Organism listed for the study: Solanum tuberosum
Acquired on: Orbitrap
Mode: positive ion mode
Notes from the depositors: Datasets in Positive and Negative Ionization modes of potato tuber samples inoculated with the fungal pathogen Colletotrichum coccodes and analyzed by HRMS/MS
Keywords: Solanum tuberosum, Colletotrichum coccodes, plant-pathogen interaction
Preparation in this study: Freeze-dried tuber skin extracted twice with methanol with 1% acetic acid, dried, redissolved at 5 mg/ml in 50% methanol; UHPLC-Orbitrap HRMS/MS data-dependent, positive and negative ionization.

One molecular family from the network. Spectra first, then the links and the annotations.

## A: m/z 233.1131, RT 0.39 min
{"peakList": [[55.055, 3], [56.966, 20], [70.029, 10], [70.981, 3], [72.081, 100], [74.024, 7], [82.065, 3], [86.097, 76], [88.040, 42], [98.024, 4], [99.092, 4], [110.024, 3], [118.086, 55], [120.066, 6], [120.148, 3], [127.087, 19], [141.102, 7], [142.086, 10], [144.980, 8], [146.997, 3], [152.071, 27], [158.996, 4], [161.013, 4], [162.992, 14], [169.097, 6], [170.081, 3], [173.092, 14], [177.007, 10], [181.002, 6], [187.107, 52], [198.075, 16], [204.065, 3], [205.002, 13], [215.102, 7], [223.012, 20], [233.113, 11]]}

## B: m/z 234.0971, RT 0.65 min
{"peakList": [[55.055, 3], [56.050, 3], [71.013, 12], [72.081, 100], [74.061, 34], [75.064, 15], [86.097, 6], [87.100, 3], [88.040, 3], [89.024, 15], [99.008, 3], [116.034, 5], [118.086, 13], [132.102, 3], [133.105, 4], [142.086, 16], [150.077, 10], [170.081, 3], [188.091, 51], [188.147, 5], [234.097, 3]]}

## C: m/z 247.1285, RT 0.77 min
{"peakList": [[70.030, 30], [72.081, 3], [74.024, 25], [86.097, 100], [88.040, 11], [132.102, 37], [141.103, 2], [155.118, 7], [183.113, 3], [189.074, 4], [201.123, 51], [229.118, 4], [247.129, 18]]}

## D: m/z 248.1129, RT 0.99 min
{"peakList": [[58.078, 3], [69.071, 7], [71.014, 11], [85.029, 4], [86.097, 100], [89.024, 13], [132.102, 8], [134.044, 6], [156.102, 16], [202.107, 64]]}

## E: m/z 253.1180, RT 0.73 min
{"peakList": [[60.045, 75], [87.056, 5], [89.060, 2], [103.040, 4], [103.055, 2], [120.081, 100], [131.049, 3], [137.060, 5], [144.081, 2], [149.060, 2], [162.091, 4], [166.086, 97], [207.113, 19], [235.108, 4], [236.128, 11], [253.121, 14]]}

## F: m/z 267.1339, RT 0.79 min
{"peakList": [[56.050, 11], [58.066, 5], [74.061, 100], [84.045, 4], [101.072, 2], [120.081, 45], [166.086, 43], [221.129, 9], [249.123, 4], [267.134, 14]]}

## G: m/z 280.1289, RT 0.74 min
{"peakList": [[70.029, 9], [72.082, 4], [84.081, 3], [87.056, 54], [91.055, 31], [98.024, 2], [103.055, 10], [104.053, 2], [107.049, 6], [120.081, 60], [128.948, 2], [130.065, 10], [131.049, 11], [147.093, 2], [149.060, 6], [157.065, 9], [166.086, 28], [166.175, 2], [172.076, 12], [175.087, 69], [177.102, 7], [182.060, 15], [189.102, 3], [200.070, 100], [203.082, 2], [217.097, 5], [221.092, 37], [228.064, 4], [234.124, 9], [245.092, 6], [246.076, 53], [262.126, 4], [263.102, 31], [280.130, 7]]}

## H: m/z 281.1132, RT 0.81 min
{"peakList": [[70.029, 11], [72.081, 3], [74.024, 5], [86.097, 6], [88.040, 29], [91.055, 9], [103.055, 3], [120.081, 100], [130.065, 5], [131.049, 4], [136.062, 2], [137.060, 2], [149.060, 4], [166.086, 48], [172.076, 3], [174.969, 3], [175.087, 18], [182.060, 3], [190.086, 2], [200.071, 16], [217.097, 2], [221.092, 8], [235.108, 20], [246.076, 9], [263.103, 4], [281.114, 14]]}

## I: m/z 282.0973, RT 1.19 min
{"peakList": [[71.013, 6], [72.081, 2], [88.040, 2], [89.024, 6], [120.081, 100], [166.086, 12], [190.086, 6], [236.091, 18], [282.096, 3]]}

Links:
H - G: 0.984 (+O -HN)
H - A: 48.000 (+C4)
I - H: 0.984 (+O -HN)
H - E: 27.995 (+CO)
I - B: 48.000 (+C4)
F - E: 14.016 (+CH2)
D - B: 14.016 (+CH2)
D - C: 0.984 (+O -HN)

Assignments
G: asparaginyl-phenylalanine, C13H17N3O4, [M+H]+, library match (level 2). SMILES NC(=O)CC(N)C(=O)NC(Cc1ccccc1)C(=O)O. Class: Organic acids and derivatives / Carboxylic acids and derivatives.
H: [M+H]+, C13H16N2O5, C(C(=O)O)C(N)C(=O)NC(Cc1ccccc1)C(=O)O, Asp-Phe [level 2]. Compound class: Carboxylic acids and derivatives.
A: Ion C9H17N2O5+, likely [M+H]+ of C9H16N2O5; structure open. Likely class: Carboxylic acids and derivatives.
I: Peaks explained: 166.086 C9H12NO2+, 120.081 C8H10N+, 89.024 C3H5O3+. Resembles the [M+H]+ spectrum of N-lactoyl-phenylalanine (CC(O)C(=O)NC(Cc1ccccc1)C(=O)O, m/z 238.1074); the precursor differs by +CO2. Ion C13H16NO6+, neutral C13H15NO6. Likely change: a carboxyl group added. The link is tentative.
E: [M+H]+ of C12H16N2O4: Ser-phe, NC(CO)C(=O)NC(Cc1ccccc1)C(=O)O, or an isomer much like it. Likely class: Carboxylic acids and derivatives.
B: Ion C9H16NO6+, likely [M+H]+ of C9H15NO6; structure open. Likely class: Carboxylic acids and derivatives.
F: C13H18N2O4, seen as [M+H]+. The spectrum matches H-Thr-Phe-OH, CC(O)C(N)C(=O)NC(Cc1ccccc1)C(=O)O (MSI level 2).
D: Ion C10H18NO6+, likely [M+H]+ of C10H17NO6; structure open.
C: Ion C10H19N2O5+, likely [M+H]+ of C10H18N2O5; structure open.
